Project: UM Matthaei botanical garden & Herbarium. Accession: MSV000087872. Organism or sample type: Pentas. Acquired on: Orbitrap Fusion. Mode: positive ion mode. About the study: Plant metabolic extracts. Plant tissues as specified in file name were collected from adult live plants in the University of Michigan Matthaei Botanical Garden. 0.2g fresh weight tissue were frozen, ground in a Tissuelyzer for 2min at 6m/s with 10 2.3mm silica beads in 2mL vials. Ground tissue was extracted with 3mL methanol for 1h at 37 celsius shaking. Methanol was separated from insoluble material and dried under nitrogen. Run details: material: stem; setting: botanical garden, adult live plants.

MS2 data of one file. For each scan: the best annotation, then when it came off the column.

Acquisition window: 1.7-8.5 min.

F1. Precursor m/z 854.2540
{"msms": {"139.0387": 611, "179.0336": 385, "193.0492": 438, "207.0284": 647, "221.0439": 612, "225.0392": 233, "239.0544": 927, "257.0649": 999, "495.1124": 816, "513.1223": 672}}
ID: Ion C34H48NO24+, likely [M+NH4]+ of C34H44O24; structure open. (p = 0.98). Observed at 3.4 min.
Ranked candidates for C34H44O24 [M+NH4]+: COC(=O)C1=COC(OC2OC(CO)C(O)C(O)C2O)C2C1C1OC1C2(O)C(O)OC=C1C2OC2C2(O)C(C(=O)OC)=COC(OC3OC(CO)C(O)C(O)C3O)C12 (in silico) 0.11; not listed 0.89
Peaks: 139.0387 = C7H7O3+; 179.0336 = C9H7O4+; 193.0492 = C10H9O4+; 207.0284 = C10H7O5+; 221.0439 = C11H9O5+; 225.0392 = C10H9O6+; 239.0544 = C11H11O6+; 257.0649 = C11H13O7+; 495.1124 = C22H23O13+; 513.1223 = C22H25O14+

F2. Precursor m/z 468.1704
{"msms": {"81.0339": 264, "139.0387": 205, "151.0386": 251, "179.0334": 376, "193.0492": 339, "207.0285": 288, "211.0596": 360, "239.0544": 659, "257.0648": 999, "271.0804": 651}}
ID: The ion is C18H30NO13+. (p = 1.00). Observed at 2.6 min.
Peaks: 81.0339 = C5H5O+; 139.0387 = C7H7O3+; 151.0386 = C8H7O3+; 179.0334 = C9H7O4+; 193.0492 = C10H9O4+; 207.0285 = C10H7O5+; 211.0596 = C10H11O5+; 239.0544 = C11H11O6+; 257.0648 = C11H13O7+; 271.0804 = C12H15O7+

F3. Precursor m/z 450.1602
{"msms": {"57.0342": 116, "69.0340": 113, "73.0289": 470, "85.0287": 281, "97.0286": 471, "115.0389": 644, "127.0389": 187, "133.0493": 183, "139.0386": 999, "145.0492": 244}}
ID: Ion C18H28NO12+, likely [M+NH4]+ of C18H24O12; structure open. (p = 1.00). Observed at 4.0 min.
Ranked candidates for C18H24O12 [M+NH4]+: O=C(O)c1ccccc1OC1OC(COC2OCC(O)C(O)C2O)C(O)C(O)C1O (in silico) 0.05; O=C(O)c1ccc(OC2OC(COC3OCC(O)C(O)C3O)C(O)C(O)C2O)cc1 (in silico) 0.04; O=C(OC1OC(COC2OCC(O)C(O)C2O)C(O)C(O)C1O)c1ccc(O)cc1 (in silico) 0.03; O=C(OC1OC(COC2OCC(O)C(O)C2O)C(O)C(O)C1O)c1ccccc1O (in silico) 0.03; not listed 0.85
Peaks: 57.0342 = C3H5O+; 69.0340 = C4H5O+; 73.0289 = C3H5O2+; 85.0287 = C4H5O2+; 97.0286 = C5H5O2+; 115.0389 = C5H7O3+; 127.0389 = C6H7O3+; 133.0493 = C5H9O4+; 139.0386 = C7H7O3+; 145.0492 = C6H9O4+

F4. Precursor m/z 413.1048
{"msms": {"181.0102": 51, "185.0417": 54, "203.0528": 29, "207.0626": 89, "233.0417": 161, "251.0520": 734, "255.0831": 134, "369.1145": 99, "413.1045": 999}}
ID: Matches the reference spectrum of Secologanoside 7-methyl ester. Formula C16H22O11, ion [M+Na]+, structure C=CC1C(OC2OC(CO)C(O)C(O)C2O)OC=C(C(=O)O)C1CC(=O)O. Stereochemistry is not determined. Observed at 3.5 min.
Peaks: 181.0102 = C6H6NaO5+; 185.0417 = C6H10NaO5+; 203.0528 = C6H12NaO6+; 207.0626 = C9H12NaO4+; 233.0417 = C10H10NaO5+; 251.0520 = C10H12NaO6+; 255.0831 = C10H16NaO6+; 369.1145 = C15H22NaO9+ loss of CO2; 413.1045 = precursor

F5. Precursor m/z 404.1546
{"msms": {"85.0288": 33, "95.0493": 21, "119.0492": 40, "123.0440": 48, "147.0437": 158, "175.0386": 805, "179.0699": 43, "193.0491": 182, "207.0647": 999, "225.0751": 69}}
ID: Ion C17H26NO10+, likely [M+NH4]+ of C17H22O10; structure open. Class: Organooxygen compounds. (p = 0.96). Observed at 4.0 min.
Ranked candidates for C17H22O10 [M+NH4]+: Sinapic acid O-glucoside, COc1cc(C=CC(=O)O)cc(OC)c1OC1OC(CO)C(O)C(O)C1O 0.44; Sinapoylhexoside, COc1cc(C=CC(=O)OC2OC(CO)C(O)C(O)C2O)cc(OC)c1O 0.40; not listed 0.16
Peaks: 119.0492 = C8H7O+; 123.0440 = C7H7O2+; 147.0437 = C9H7O2+; 175.0386 = C10H7O3+; 179.0699 = C10H11O3+; 193.0491 = C10H9O4+; 207.0647 = C11H11O4+; 225.0751 = C11H13O5+

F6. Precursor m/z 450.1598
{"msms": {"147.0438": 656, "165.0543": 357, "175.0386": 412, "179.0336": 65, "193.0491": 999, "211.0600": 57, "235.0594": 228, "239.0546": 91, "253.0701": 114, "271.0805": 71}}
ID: Tentative: Asperulosidic acid (C18H24O12, [M+NH4]+), O1C=C(C(=O)O)C2C(O)C=C(COC(C)=O)C2C1OC1OC(CO)C(O)C(O)C1O, or a close isomer. Observed at 2.6 min.
Peaks: 147.0438 = C9H7O2+; 165.0543 = C9H9O3+; 175.0386 = C10H7O3+; 193.0491 = C10H9O4+; 235.0594 = C12H11O5+; 253.0701 = C12H13O6+

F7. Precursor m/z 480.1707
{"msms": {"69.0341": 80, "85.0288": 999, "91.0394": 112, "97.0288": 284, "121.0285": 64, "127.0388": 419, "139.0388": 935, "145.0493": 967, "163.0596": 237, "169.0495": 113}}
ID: Level 3: related to the [M+NH4]+ ion of Orcinol gentiobioside, Cc1cc(O)cc(OC2OC(COC3OC(CO)C(O)C(O)C3O)C(O)C(O)C2O)c1, with +O -H2 (+13.9793 Da). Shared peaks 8, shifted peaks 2. Formula C19H26O13, [M+NH4]+. Most simply CH2 oxidized to a carbonyl, position undetermined. Treat the relationship as a lead only. Observed at 3.7 min.
Peaks: 69.0341 = C4H5O+; 85.0288 = C4H5O2+; 97.0288 = C5H5O2+; 121.0285 = C7H5O2+; 127.0388 = C6H7O3+; 139.0388 = C7H7O3+; 145.0493 = C6H9O4+; 163.0596 = C6H11O5+

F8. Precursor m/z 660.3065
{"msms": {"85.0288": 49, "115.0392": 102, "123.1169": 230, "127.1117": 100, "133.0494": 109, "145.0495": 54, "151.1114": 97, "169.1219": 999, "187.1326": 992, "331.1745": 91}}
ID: Ion C27H50NO17+, likely [M+NH4]+ of C27H46O17; structure open. (p = 0.99). Observed at 4.0 min.
Peaks: 85.0288 = C4H5O2+; 115.0392 = C5H7O3+; 123.1169 = C9H15+; 127.1117 = C8H15O+; 133.0494 = C5H9O4+; 145.0495 = C6H9O4+; 151.1114 = C10H15O+; 169.1219 = C10H17O2+; 187.1326 = C10H19O3+; 331.1745 = C16H27O7+

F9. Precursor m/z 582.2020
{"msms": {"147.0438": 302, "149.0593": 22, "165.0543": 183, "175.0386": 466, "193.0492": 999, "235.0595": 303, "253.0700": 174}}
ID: Ion C23H36NO16+, likely [M+NH4]+ of C23H32O16; structure open. Class: Prenol lipids. (p = 0.99). Observed at 3.3 min.
Peaks: 147.0438 = C9H7O2+; 165.0543 = C9H9O3+; 175.0386 = C10H7O3+; 193.0492 = C10H9O4+; 235.0595 = C12H11O5+; 253.0700 = C12H13O6+

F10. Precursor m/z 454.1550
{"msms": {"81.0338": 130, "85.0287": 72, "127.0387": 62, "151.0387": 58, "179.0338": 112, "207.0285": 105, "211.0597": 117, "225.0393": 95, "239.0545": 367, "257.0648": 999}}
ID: Ion C17H28NO13+, likely [M+NH4]+ of C17H24O13; structure open. Class: Prenol lipids. (p = 0.99). Observed at 2.7 min.
Ranked candidates for C17H24O13 [M+NH4]+: COC(=O)C1=COC(OC2OC(CO)C(O)C(O)C2O)C2C1C1OC1C2(O)C(O)O 0.30; not listed 0.70
Peaks: 81.0338 = C5H5O+; 85.0287 = C4H5O2+; 127.0387 = C6H7O3+; 151.0387 = C8H7O3+; 179.0338 = C9H7O4+; 207.0285 = C10H7O5+; 211.0597 = C10H11O5+; 225.0393 = C10H9O6+; 239.0545 = C11H11O6+; 257.0648 = C11H13O7+

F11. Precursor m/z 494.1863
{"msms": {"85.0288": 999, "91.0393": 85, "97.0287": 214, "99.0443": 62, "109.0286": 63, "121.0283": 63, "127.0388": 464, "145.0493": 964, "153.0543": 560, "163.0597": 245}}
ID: Ion C20H32NO13+, likely [M+NH4]+ of C20H28O13; structure open. (p = 1.00). Observed at 3.7 min.
Ranked candidates for C20H28O13 [M+NH4]+: COC(=O)c1ccc(OC2OC(CO)C(O)C(O)C2OC2OC(CO)C(O)C(O)C2O)cc1 0.09; COC(=O)c1ccc(OC2OC(CO)C(OC3OC(CO)C(O)C(O)C3O)C(O)C2O)cc1 0.07; COC(=O)c1ccccc1OC1OC(COC2OC(CO)C(O)C(O)C2O)C(O)C(O)C1O (in silico) 0.07; COC(=O)c1ccccc1OC1OC(CO)C(O)C(O)C1OC1OC(CO)C(O)C(O)C1O 0.04; COC(=O)c1ccccc1OC1OC(CO)C(OC2OC(CO)C(O)C(O)C2O)C(O)C1O 0.03; not listed 0.70
Peaks: 85.0288 = C4H5O2+; 91.0393 = C3H7O3+; 97.0287 = C5H5O2+; 99.0443 = C5H7O2+; 109.0286 = C6H5O2+; 121.0283 = C7H5O2+; 127.0388 = C6H7O3+; 145.0493 = C6H9O4+; 153.0543 = C8H9O3+; 163.0597 = C6H11O5+

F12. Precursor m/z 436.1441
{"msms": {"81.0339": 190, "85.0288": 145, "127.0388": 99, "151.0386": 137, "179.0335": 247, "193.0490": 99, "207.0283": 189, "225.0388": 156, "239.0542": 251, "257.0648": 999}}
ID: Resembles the [M+NH4]+ spectrum of a known compound (COC(=O)C1=COC(OC2OC(CO)C(O)C(O)C2O)C2C(C)CC(=O)C12O, m/z 422.1657); the precursor differs by +O -H2. (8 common, 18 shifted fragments) That gives C17H22O12 ([M+NH4]+). Reads as CH2 oxidized to a carbonyl. The link is tentative. Observed at 2.6 min.
Peaks: 81.0339 = C5H5O+; 85.0288 = C4H5O2+; 127.0388 = C6H7O3+; 151.0386 = C8H7O3+; 179.0335 = C9H7O4+; 193.0490 = C10H9O4+; 207.0283 = C10H7O5+; 225.0388 = C10H9O6+; 239.0542 = C11H11O6+; 257.0648 = C11H13O7+

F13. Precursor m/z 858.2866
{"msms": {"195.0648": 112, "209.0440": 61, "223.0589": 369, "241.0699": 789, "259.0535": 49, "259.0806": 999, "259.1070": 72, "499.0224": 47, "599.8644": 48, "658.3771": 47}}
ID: Ion C34H52NO24+, likely [2M+NH4]+ of C17H24O12; structure open. This ion alone may not settle the call. (p = 0.93). Observed at 3.3 min.
Peaks: 195.0648 = C10H11O4+; 209.0440 = C10H9O5+; 223.0589 = C11H11O5+; 241.0699 = C11H13O6+; 259.0806 = C11H15O7+

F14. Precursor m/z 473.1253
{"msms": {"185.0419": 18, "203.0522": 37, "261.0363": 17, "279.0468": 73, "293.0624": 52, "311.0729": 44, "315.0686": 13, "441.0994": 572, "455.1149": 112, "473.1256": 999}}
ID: Ion C18H26NaO13+, likely [M+Na]+ of C18H26O13; structure open. (p = 0.96). Observed at 2.9 min.
Ranked candidates for C18H26O13 [M+Na]+: COC(=O)C1=COC(OC2OC(CO)C(O)C(O)C2O)C2C1C1OC1C2(O)C(O)OC 0.24; COC(=O)C1=COC(OC2OC(CO)C(O)C(O)C2O)C2C(C(=O)OC)CC(O)C12O (in silico) 0.05; COC(=O)C1=COC(OC2OC(CO)C(O)C(O)C2O)C2C1C(O)CC2(O)C(=O)OC (in silico) 0.03; not listed 0.68
Peaks: 203.0522 = C6H12NaO6+; 279.0468 = C11H12NaO7+; 293.0624 = C12H14NaO7+; 311.0729 = C12H16NaO8+; 441.0994 = C17H22NaO12+ loss of CH4O; 455.1149 = C18H24NaO12+ loss of H2O; 473.1256 = precursor

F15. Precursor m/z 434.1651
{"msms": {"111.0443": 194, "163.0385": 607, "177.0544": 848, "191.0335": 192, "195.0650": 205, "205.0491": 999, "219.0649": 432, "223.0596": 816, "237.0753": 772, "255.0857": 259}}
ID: The ion is C18H28NO11+. (p = 1.00). Observed at 3.3 min.
Ranked candidates for C18H24O11 [M+NH4]+: COC(=O)C1=COC(OC2OC(CO)C(O)C(O)C2O)C2C(C(=O)OC)=CCC12 (in silico) 0.10; not listed 0.90
Peaks: 111.0443 = C6H7O2+; 163.0385 = C9H7O3+; 177.0544 = C10H9O3+; 191.0335 = C10H7O4+; 195.0650 = C10H11O4+; 205.0491 = C11H9O4+; 219.0649 = C12H11O4+; 223.0596 = C11H11O5+; 237.0753 = C12H13O5+; 255.0857 = C12H15O6+

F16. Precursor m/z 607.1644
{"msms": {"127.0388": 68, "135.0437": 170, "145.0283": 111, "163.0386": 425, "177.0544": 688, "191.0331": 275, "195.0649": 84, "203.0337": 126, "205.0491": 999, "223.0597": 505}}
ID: The ion is C28H31O15+. (p = 0.98). Observed at 3.9 min.
Peaks: 127.0388 = C6H7O3+; 135.0437 = C8H7O2+; 145.0283 = C9H5O2+; 163.0386 = C9H7O3+; 177.0544 = C10H9O3+; 191.0331 = C10H7O4+; 195.0649 = C10H11O4+; 203.0337 = C11H7O4+; 205.0491 = C11H9O4+; 223.0597 = C11H11O5+

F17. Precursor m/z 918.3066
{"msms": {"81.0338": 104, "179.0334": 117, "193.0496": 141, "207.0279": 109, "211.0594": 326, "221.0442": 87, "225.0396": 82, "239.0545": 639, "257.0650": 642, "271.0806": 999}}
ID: Ion C36H56NO26+, likely [2M+NH4]+ of C18H26O13; structure open. This ion alone may not settle the call. (p = 0.91). Observed at 3.0 min.
Peaks: 81.0338 = C5H5O+; 179.0334 = C9H7O4+; 193.0496 = C10H9O4+; 207.0279 = C10H7O5+; 211.0594 = C10H11O5+; 221.0442 = C11H9O5+; 225.0396 = C10H9O6+; 239.0545 = C11H11O6+; 257.0650 = C11H13O7+; 271.0806 = C12H15O7+

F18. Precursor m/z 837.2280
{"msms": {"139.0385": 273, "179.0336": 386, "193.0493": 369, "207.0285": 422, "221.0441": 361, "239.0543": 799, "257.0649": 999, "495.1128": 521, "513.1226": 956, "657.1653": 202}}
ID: Ion C34H45O24+, likely [M+H]+ of C34H44O24; structure open. (p = 0.97). Observed at 3.8 min.
Peaks: 139.0385 = C7H7O3+; 179.0336 = C9H7O4+; 193.0493 = C10H9O4+; 207.0285 = C10H7O5+; 221.0441 = C11H9O5+; 239.0543 = C11H11O6+; 257.0649 = C11H13O7+; 495.1128 = C22H23O13+; 513.1226 = C22H25O14+; 657.1653 = C28H33O18+

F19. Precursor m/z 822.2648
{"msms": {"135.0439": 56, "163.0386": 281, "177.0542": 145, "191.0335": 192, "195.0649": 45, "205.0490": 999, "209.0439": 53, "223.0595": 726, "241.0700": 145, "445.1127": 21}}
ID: Ion C34H48NO22+, likely [M+NH4]+ of C34H44O22; structure open. (p = 0.97). Observed at 3.9 min.
Peaks: 135.0439 = C8H7O2+; 163.0386 = C9H7O3+; 177.0542 = C10H9O3+; 191.0335 = C10H7O4+; 195.0649 = C10H11O4+; 205.0490 = C11H9O4+; 209.0439 = C10H9O5+; 223.0595 = C11H11O5+; 241.0700 = C11H13O6+

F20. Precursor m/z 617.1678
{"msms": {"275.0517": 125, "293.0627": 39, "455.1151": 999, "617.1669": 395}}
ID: Ion C24H34NaO17+, likely [M+Na]+ of C24H34O17; structure open. (p = 0.99). Observed at 3.1 min.
Ranked candidates for C24H34O17 [M+Na]+: CC(=O)OCC1(O)C=CC2C(C(=O)OC3OC(CO)C(O)C(O)C3O)=COC(OC3OC(CO)C(O)C(O)C3O)C21 (in silico) 0.12; CC(=O)OCC1=CC(O)C2C(C(=O)OC3OC(CO)C(O)C(O)C3O)=COC(OC3OC(CO)C(O)C(O)C3O)C12 (in silico) 0.04; not listed 0.84
Peaks: 275.0517 = C12H12NaO6+; 455.1151 = C18H24NaO12+; 617.1669 = precursor

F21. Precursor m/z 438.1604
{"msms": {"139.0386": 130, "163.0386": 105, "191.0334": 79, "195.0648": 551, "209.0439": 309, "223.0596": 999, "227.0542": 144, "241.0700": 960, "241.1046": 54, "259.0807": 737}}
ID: Level 3: related to the [M+NH4]+ ion of a known compound, COC(=O)C1=COC(OC2OC(CO)C(O)C(O)C2O)C2C(C)CC(=O)C12O, with +O (+15.9949 Da). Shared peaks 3, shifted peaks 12. Formula C17H24O12, [M+NH4]+. The scaffold is a hypothesis. Observed at 3.3 min.
Peaks: 139.0386 = C7H7O3+; 163.0386 = C9H7O3+; 191.0334 = C10H7O4+; 195.0648 = C10H11O4+; 209.0439 = C10H9O5+; 223.0596 = C11H11O5+; 227.0542 = C10H11O6+; 241.0700 = C11H13O6+; 259.0807 = C11H15O7+

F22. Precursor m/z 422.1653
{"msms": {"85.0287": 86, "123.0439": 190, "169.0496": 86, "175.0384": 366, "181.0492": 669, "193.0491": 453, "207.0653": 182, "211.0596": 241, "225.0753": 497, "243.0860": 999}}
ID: Ion C17H28NO11+, likely [M+NH4]+ of C17H24O11; structure open. (p = 0.98). Observed at 3.1 min.
Ranked candidates for C17H24O11 [M+NH4]+: Feretoside, COC(=O)C1=COC(OC2OC(CO)C(O)C(O)C2O)C2C(CO)=CC(O)C12 0.07; COC(=O)C1=COC(OC2OC(CO)C(O)C(O)C2O)C2C1(O)CC1OC12C 0.05; gardenoside, COC(=O)C1=COC(OC2OC(CO)C(O)C(O)C2O)C2C1C=CC2(O)CO 0.03; not listed 0.85
Peaks: 85.0287 = C4H5O2+; 123.0439 = C7H7O2+; 169.0496 = C8H9O4+; 175.0384 = C10H7O3+; 181.0492 = C9H9O4+; 193.0491 = C10H9O4+; 207.0653 = C11H11O4+; 211.0596 = C10H11O5+; 225.0753 = C11H13O5+; 243.0860 = C11H15O6+

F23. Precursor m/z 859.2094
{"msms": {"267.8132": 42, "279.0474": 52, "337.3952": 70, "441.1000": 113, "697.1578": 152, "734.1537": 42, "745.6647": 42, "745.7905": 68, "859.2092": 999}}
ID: The ion is C34H44NaO24+. This ion alone may not settle the call. (p = 0.96). Observed at 3.8 min.
Peaks: 279.0474 = C11H12NaO7+; 441.1000 = C17H22NaO12+; 697.1578 = C28H34NaO19+; 734.1537 = C29H34O22+•; 859.2092 = precursor

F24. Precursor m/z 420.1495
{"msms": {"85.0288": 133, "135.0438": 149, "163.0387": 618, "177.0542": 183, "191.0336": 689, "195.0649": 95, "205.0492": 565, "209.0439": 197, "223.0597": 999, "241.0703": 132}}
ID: Ion C17H26NO11+, likely [M+NH4]+ of C17H22O11; structure open. (p = 0.99). Observed at 3.0 min.
Ranked candidates for C17H22O11 [M+NH4]+: COC(=O)C1=COC(OC2OC(CO)C(O)C(O)C2O)C2C1C=CC2(O)C=O 0.24; 10-methylixoside, COC(=O)C1=CCC2C(C(=O)O)=COC(OC3OC(CO)C(O)C(O)C3O)C12 0.10; COC(=O)C1=COC(OC2OC(CO)C(O)C(O)C2O)C2C(C(=O)O)=CCC12 0.03; COC(=O)C1=COC(OC2OC(CO)C(O)C(O)C2O)C2C(C)=CC(=O)C12O (in silico) 0.03; not listed 0.60
Peaks: 85.0288 = C4H5O2+; 135.0438 = C8H7O2+; 163.0387 = C9H7O3+; 177.0542 = C10H9O3+; 191.0336 = C10H7O4+; 195.0649 = C10H11O4+; 205.0492 = C11H9O4+; 209.0439 = C10H9O5+; 223.0597 = C11H11O5+; 241.0703 = C11H13O6+

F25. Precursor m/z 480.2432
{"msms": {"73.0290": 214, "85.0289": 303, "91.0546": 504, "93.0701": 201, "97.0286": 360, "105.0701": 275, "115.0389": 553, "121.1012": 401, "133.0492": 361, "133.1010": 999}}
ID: Ion C21H38NO11+, likely [M+NH4]+ of C21H34O11; structure open. (p = 0.99). Observed at 3.9 min.
Peaks: 73.0290 = C3H5O2+; 85.0289 = C4H5O2+; 91.0546 = C7H7+; 93.0701 = C7H9+; 97.0286 = C5H5O2+; 105.0701 = C8H9+; 115.0389 = C5H7O3+; 121.1012 = C9H13+; 133.0492 = C5H9O4+; 133.1010 = C10H13+

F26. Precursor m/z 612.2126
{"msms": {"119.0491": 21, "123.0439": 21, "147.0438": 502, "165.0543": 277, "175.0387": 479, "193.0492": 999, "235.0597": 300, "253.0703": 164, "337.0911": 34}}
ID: The ion is C24H38NO17+. (p = 0.95). Observed at 3.1 min.
Peaks: 147.0438 = C9H7O2+; 165.0543 = C9H9O3+; 175.0387 = C10H7O3+; 193.0492 = C10H9O4+; 235.0597 = C12H11O5+; 253.0703 = C12H13O6+

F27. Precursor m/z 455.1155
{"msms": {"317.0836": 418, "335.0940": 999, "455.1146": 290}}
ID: Ion C18H24NaO12+, likely [M+Na]+ of C18H24O12; structure open. (p = 0.99). Observed at 4.0 min.
Ranked candidates for C18H24O12 [M+Na]+: O=C(OC1OC(COC2OCC(O)C(O)C2O)C(O)C(O)C1O)c1ccccc1O (in silico) 0.14; O=C(O)c1ccccc1OC1OC(COC2OCC(O)C(O)C2O)C(O)C(O)C1O (in silico) 0.06; not listed 0.80
Peaks: 317.0836 = C11H18NaO9+; 335.0940 = C11H20NaO10+; 455.1146 = precursor

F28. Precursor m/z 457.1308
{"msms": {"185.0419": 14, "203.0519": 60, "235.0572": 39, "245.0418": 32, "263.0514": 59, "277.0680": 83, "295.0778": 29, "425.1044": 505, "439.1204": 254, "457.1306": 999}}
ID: Ion C18H26NaO12+, likely [M+Na]+ of C18H26O12; structure open. (p = 0.99). Observed at 3.0 min.
Peaks: 203.0519 = C6H12NaO6+; 235.0572 = C10H12NaO5+; 245.0418 = C11H10NaO5+; 263.0514 = C11H12NaO6+; 277.0680 = C12H14NaO6+; 295.0778 = C12H16NaO7+; 425.1044 = C17H22NaO11+ loss of CH4O; 439.1204 = C18H24NaO11+ loss of H2O; 457.1306 = precursor

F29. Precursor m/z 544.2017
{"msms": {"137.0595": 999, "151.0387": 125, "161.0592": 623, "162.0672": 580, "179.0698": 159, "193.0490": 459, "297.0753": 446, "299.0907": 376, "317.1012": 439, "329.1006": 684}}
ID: Ion C24H34NO13+, likely [M+NH4]+ of C24H30O13; structure open. (p = 0.98). Observed at 3.5 min.
Peaks: 137.0595 = C8H9O2+; 151.0387 = C8H7O3+; 161.0592 = C10H9O2+; 162.0672 = C10H10O2+•; 179.0698 = C10H11O3+; 193.0490 = C10H9O4+; 297.0753 = C17H13O5+; 299.0907 = C17H15O5+; 317.1012 = C17H17O6+

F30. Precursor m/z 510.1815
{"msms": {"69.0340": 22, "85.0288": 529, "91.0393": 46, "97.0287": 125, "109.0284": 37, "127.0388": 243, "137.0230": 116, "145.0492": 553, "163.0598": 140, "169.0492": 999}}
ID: The ion is C20H32NO14+. (p = 1.00). Observed at 3.8 min.
Peaks: 85.0288 = C4H5O2+; 91.0393 = C3H7O3+; 97.0287 = C5H5O2+; 127.0388 = C6H7O3+; 137.0230 = C7H5O3+; 145.0492 = C6H9O4+; 163.0598 = C6H11O5+; 169.0492 = C8H9O4+

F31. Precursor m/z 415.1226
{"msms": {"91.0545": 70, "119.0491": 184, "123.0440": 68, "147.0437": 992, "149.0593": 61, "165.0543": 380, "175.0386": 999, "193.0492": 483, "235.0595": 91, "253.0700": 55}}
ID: Neutral formula C18H24O12 ([M+H-H2O]+); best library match Asperulosidic acid, SMILES CC(=O)OCC1=CC(O)C2C(C(=O)O)=COC(OC3OC(CO)C(O)C(O)C3O)C12. No standard was run, so an isomer is possible. Observed at 3.4 min.
Peaks: 91.0545 = C7H7+; 119.0491 = C8H7O+; 123.0440 = C7H7O2+; 147.0437 = C9H7O2+; 149.0593 = C9H9O2+; 165.0543 = C9H9O3+; 175.0386 = C10H7O3+; 193.0492 = C10H9O4+; 235.0595 = C12H11O5+; 253.0700 = C12H13O6+

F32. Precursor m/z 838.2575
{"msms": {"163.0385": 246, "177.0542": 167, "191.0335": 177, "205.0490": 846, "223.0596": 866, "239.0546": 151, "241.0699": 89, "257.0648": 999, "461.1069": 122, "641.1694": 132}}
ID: Ion C34H48NO23+, likely [M+NH4]+ of C34H44O23; structure open. (p = 0.97). Observed at 3.8 min.
Ranked candidates for C34H44O23 [M+NH4]+: COC(=O)C1=COC(OC2OC(CO)C(O)C(O)C2O)C2C(=COC(O)C3(O)C4OC4C4C(C(=O)OC)=COC(OC5OC(CO)C(O)C(O)C5O)C43)C3OC3C12 0.24; not listed 0.76
Peaks: 163.0385 = C9H7O3+; 177.0542 = C10H9O3+; 191.0335 = C10H7O4+; 205.0490 = C11H9O4+; 223.0596 = C11H11O5+; 239.0546 = C11H11O6+; 241.0699 = C11H13O6+; 257.0648 = C11H13O7+; 461.1069 = C22H21O11+; 641.1694 = C28H33O17+
